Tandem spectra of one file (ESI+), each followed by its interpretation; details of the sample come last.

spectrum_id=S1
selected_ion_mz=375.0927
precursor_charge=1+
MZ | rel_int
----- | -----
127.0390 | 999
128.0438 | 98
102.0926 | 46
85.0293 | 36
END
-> Ion C15H19O11+, likely [M+H]+ of C15H18O11; structure open. RT = 1.5 min.
Candidates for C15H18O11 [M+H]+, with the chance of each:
Cc1occc(=O)c1OC1OC(COC(=O)CC(=O)O)C(O)C(O)C1O (in silico) 0.20
not listed 0.80
Fragment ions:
127.0390 C6H7O3+

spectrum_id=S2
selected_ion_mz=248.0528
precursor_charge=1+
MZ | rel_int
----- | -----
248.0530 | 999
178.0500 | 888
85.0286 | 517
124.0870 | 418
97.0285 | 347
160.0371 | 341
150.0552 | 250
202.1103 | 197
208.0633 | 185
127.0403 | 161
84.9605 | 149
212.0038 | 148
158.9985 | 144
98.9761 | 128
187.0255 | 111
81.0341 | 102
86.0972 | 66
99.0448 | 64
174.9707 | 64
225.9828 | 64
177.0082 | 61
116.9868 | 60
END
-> Ion C10H11NNaO5+, likely [M+Na]+ of C10H11NO5; structure open. This ion alone may not settle the call. RT = 1.9 min.
Fragment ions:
248.0530 C10H11NNaO5+ precursor
178.0500 C9H8NO3+ loss of CH3NaO2
160.0371 C7H7NNaO2+ loss of C3H4O3
150.0552 C8H8NO2+ loss of C2H3NaO3
127.0403 C7H6NNa+•
99.0448 C5H7O2+
97.0285 C5H5O2+
85.0286 C4H5O2+
81.0341 C5H5O+

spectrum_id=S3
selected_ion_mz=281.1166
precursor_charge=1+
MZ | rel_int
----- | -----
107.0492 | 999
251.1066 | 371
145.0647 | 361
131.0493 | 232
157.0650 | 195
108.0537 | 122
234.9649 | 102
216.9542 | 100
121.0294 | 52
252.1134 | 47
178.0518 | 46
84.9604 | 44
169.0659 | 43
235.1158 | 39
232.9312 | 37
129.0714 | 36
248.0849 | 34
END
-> The ion is C18H17O3+. RT = 2.7 min.
Fragment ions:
251.1066 C17H15O2+ loss of CH2O
157.0650 C11H9O+
145.0647 C10H9O+
131.0493 C9H7O+
121.0294 C7H5O2+
107.0492 C7H7O+

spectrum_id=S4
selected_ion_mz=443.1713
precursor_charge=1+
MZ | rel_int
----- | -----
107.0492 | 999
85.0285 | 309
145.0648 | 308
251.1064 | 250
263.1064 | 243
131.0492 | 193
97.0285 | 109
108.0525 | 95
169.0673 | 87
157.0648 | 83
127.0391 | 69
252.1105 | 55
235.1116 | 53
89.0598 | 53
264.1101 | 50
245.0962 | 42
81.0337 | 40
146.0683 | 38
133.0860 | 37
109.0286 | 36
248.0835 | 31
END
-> The ion is C24H27O8+. RT = 2.8 min.
Candidates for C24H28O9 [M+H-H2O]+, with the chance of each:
OCC=Cc1ccc2c(c1)C(CO)C(c1ccc(OC3OC(CO)C(O)C(O)C3O)cc1)O2 (in silico) 0.13
not listed 0.87
Fragment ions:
263.1064 C18H15O2+
251.1064 C17H15O2+
245.0962 C18H13O+
235.1116 C17H15O+
157.0648 C11H9O+
145.0648 C10H9O+
131.0492 C9H7O+
127.0391 C6H7O3+
107.0492 C7H7O+
97.0285 C5H5O2+
89.0598 C4H9O2+
85.0285 C4H5O2+

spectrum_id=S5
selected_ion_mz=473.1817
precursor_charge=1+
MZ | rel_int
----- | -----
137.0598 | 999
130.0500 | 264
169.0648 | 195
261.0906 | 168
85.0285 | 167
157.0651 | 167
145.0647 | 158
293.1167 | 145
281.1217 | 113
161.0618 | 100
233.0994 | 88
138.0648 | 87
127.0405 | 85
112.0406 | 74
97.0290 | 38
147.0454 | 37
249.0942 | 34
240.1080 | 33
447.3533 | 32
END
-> The ion is C25H29O9+. RT = 2.8 min.
Fragment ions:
293.1167 C19H17O3+
261.0906 C18H13O2+
169.0648 C12H9O+
157.0651 C11H9O+
145.0647 C10H9O+
137.0598 C8H9O2+
85.0285 C4H5O2+

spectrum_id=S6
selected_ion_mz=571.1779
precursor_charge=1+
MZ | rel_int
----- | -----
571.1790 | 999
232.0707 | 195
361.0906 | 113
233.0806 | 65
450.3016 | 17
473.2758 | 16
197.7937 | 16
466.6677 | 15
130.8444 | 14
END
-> Ion C27H32NaO12+, likely [M+Na]+ of C27H32O12; structure open. Likely class: Organooxygen compounds. RT = 2.9 min.
Candidates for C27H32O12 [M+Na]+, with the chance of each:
COc1cc(C=CC(=O)OCC2OC(Oc3c(OC)cc(C=CCO)cc3OC)C(O)C(O)C2O)ccc1O (in silico) 0.12
not listed 0.88
Fragment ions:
571.1790 C27H32NaO12+ precursor
233.0806 C13H13O4+
232.0707 C11H13NaO4+•

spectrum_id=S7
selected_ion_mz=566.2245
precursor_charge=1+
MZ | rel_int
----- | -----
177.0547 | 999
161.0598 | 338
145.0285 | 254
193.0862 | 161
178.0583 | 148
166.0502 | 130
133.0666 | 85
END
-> Ion C27H36NO12+, likely [M+NH4]+ of C27H32O12; structure open. RT = 2.9 min.
Fragment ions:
193.0862 C11H13O3+
177.0547 C10H9O3+
166.0502 C8H8NO3+
161.0598 C10H9O2+
145.0285 C9H5O2+

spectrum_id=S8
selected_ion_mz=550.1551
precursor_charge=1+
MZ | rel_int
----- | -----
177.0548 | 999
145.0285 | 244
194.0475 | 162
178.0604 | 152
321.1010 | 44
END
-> The ion is C25H28NO13+. Likely class: Cinnamic acids and derivatives. RT = 3.2 min.
Fragment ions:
177.0548 C10H9O3+
145.0285 C9H5O2+

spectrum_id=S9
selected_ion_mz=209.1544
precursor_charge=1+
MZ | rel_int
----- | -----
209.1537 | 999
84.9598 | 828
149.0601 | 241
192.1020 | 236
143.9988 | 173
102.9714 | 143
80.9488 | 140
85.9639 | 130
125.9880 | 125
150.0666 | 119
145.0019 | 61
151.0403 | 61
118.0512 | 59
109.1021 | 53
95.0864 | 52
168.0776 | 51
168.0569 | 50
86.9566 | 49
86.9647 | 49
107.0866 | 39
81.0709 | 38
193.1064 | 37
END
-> No annotation. RT = 4.9 min

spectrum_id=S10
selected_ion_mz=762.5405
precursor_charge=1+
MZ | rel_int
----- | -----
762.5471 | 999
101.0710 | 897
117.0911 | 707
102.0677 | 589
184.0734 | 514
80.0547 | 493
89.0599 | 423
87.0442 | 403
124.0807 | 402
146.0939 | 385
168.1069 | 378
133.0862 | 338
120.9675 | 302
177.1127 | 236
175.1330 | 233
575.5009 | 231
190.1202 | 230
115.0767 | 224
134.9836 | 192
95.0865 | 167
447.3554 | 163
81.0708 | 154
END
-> Lipid: PC O-36:7 (C44H76NO7P, [M+H]+). RT = 6.4 min.
Fragment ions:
762.5471 C44H77NO7P+ precursor
575.5009 C37H67O4+
184.0734 C5H15NO4P+
175.1330 C9H19O3+
134.9836 C3H4O4P+
117.0911 C6H13O2+
95.0865 C7H11+
87.0442 C4H7O2+
81.0708 C6H9+

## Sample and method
Organism or sample type: Zea mays
Instrument: Q-Exactive
Preparation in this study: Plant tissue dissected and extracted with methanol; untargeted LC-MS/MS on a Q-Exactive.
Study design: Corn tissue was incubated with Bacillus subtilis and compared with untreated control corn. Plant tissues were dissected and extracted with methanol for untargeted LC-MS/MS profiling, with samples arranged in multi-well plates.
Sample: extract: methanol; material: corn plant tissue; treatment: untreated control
Study: Corn-Bacillus Interaction V
Tags: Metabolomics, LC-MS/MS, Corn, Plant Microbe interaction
